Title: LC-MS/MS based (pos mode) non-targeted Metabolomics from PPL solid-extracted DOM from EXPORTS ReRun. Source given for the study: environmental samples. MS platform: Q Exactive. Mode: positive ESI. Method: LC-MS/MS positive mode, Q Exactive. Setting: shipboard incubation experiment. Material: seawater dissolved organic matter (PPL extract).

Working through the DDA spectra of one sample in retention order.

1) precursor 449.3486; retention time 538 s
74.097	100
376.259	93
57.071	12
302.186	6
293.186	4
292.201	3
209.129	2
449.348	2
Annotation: Unknown.

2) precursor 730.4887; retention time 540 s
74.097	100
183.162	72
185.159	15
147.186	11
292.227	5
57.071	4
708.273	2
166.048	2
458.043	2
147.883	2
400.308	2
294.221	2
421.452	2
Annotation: Unknown.

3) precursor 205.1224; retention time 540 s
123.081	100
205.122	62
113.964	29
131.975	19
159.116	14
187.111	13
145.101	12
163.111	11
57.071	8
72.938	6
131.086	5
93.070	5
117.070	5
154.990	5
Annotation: Ion formula C13H17O2+; adduct and structure open. Confidence 0.99.

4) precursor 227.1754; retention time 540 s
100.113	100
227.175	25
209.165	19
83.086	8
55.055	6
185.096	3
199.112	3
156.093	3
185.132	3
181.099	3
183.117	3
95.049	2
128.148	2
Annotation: Ion formula C12H23N2O2+; adduct and structure open. Confidence 1.00.

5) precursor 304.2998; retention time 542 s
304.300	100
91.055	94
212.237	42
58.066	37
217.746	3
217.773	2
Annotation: [M]+ of C21H38N: Benzododecinium, CCCCCCCCCCCC[N+](C)(C)Cc1ccccc1, or an isomer much like it. Likely class: Benzene and substituted derivatives. Confidence 0.97.
Candidates for C21H38N [M]+, with the chance of each: Benzododecinium, CCCCCCCCCCCC[N+](C)(C)Cc1ccccc1 (0.97) | other (0.03)

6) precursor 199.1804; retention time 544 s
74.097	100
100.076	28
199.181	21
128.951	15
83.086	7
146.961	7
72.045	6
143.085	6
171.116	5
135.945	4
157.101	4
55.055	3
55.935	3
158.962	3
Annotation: Likely formula C11H22N2O ([M+H]+, ion C11H23N2O+). Likely class: Organic carbonic acids and derivatives. Confidence 0.95.
Candidates for C11H22N2O [M+H]+, with the chance of each: 3-cyclohexyl-1,1-diethylurea, CCN(CC)C(=O)NC1CCCCC1 (0.45) | other (0.55)

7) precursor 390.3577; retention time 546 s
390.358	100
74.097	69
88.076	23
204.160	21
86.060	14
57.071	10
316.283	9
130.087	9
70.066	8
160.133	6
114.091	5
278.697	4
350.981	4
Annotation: Best ion formula, uncertain: C22H48NO4+. Confidence 0.88.

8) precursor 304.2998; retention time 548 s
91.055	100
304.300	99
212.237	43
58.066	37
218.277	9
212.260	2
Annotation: [M]+ of C21H38N: Benzododecinium, CCCCCCCCCCCC[N+](C)(C)Cc1ccccc1, or an isomer much like it. Likely class: Benzene and substituted derivatives. Confidence 0.97.
Candidates for C21H38N [M]+, with the chance of each: Benzododecinium, CCCCCCCCCCCC[N+](C)(C)Cc1ccccc1 (0.97) | other (0.03)

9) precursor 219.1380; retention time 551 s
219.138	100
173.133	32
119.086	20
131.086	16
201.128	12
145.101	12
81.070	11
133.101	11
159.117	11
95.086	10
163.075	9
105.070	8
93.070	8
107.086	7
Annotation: Ion formula C14H19O2+; adduct and structure open. Confidence 1.00.

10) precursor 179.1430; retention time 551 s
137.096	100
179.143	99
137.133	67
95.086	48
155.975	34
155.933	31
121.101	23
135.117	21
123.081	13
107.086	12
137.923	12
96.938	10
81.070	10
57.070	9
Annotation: Ion formula C12H19O+; adduct and structure open. Confidence 1.00.

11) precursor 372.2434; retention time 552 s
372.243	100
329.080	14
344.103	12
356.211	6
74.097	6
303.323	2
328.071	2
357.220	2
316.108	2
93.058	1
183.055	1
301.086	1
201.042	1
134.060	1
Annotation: No confident match or formula.

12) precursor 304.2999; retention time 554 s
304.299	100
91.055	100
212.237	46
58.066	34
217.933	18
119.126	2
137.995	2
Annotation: [M]+ of C21H38N: Benzododecinium, CCCCCCCCCCCC[N+](C)(C)Cc1ccccc1, or an isomer much like it. Likely class: Benzene and substituted derivatives. Confidence 0.96.
Candidates for C21H38N [M]+, with the chance of each: Benzododecinium, CCCCCCCCCCCC[N+](C)(C)Cc1ccccc1 (0.96) | other (0.04)

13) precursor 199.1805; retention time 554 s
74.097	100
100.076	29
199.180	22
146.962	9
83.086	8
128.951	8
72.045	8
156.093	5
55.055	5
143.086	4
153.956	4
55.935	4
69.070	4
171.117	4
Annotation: Likely formula C11H22N2O ([M+H]+, ion C11H23N2O+). Likely class: Organic carbonic acids and derivatives. Confidence 0.95.
Candidates for C11H22N2O [M+H]+, with the chance of each: 3-cyclohexyl-1,1-diethylurea, CCN(CC)C(=O)NC1CCCCC1 (0.45) | other (0.55)

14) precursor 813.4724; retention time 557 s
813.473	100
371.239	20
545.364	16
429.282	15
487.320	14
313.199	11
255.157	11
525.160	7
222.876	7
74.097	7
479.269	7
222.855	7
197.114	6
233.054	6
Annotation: No annotation.

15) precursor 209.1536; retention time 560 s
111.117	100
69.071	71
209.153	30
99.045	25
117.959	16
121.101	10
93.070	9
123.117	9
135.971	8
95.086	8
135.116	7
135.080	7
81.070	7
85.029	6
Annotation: Ion formula C13H21O2+; adduct and structure open. Confidence 0.99.

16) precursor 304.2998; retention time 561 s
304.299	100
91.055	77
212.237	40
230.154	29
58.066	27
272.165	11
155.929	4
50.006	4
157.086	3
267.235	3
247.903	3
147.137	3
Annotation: [M]+ of C21H38N: Benzododecinium, CCCCCCCCCCCC[N+](C)(C)Cc1ccccc1, or an isomer much like it. Likely class: Benzene and substituted derivatives. Confidence 0.93.
Candidates for C21H38N [M]+, with the chance of each: Benzododecinium, CCCCCCCCCCCC[N+](C)(C)Cc1ccccc1 (0.93) | other (0.07)

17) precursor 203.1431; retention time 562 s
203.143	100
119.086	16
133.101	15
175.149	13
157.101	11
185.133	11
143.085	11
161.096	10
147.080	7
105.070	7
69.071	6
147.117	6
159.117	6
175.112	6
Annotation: Ion formula C14H19O+; adduct and structure open. Confidence 1.00.

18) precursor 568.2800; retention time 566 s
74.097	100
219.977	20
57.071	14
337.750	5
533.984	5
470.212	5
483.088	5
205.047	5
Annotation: No annotation.

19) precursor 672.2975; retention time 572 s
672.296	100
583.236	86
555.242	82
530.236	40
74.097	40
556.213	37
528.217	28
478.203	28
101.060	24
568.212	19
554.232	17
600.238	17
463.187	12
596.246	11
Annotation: Unassigned.

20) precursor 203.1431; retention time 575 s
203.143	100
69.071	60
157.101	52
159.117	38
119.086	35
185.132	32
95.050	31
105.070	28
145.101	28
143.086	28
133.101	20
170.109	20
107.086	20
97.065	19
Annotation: Ion formula C14H19O+; adduct and structure open. Confidence 1.00.
